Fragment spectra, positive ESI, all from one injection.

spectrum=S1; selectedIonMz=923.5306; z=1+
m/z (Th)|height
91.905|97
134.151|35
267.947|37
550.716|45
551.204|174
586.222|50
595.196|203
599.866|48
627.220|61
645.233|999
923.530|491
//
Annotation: No confident match or formula. RT 614 s.

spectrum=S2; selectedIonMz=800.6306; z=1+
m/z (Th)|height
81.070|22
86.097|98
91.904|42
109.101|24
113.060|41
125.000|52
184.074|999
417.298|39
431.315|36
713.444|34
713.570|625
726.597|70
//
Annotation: Unknown. RT 612 s.

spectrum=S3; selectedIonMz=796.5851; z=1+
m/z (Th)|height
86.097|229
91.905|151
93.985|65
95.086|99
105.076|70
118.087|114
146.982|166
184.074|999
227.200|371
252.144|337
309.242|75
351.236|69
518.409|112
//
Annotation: Best ion formula, uncertain: C45H83NO8P+. RT 610 s.
Peak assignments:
  86.097 C5H12N+
  95.086 C7H11+
  118.087 C5H12NO2+
  184.074 C5H15NO4P+
  309.242 C19H33O3+

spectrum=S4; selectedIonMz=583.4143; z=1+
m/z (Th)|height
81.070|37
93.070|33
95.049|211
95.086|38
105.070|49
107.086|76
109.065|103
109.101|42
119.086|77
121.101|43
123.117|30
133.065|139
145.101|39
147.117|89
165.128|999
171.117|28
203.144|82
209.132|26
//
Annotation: The ion is C40H55O3+. This ion alone may not settle the call. RT 622 s.
Peak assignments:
  95.049 C6H7O+
  105.070 C8H9+
  107.086 C8H11+
  109.065 C7H9O+
  109.101 C8H13+
  119.086 C9H11+
  121.101 C9H13+
  133.065 C9H9O+
  147.117 C11H15+
  165.128 C11H17O+
  203.144 C14H19O+

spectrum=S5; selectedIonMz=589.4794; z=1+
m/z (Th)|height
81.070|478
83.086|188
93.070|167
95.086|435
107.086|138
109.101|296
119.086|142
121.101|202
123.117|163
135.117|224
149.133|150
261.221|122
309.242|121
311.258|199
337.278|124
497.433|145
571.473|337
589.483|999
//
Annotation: C37H65O5+; most likely C37H64O5 as [M+H]+. No structure assigned. Likely class: Glycerolipids. RT 609 s.
Peak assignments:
  81.070 C6H9+
  83.086 C6H11+
  93.070 C7H9+
  95.086 C7H11+
  107.086 C8H11+
  109.101 C8H13+
  119.086 C9H11+
  121.101 C9H13+
  123.117 C9H15+
  135.117 C10H15+
  149.133 C11H17+
  261.221 C18H29O+
  309.242 C19H33O3+
  311.258 C19H35O3+
  571.473 C37H63O4+ (H2O lost)
  589.483 precursor

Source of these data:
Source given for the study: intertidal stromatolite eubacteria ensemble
Instrument: Q Exactive
Preparation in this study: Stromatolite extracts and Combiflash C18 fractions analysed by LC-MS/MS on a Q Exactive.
Setting: intertidal pool
Material: stromatolite
Flag: 1
Project: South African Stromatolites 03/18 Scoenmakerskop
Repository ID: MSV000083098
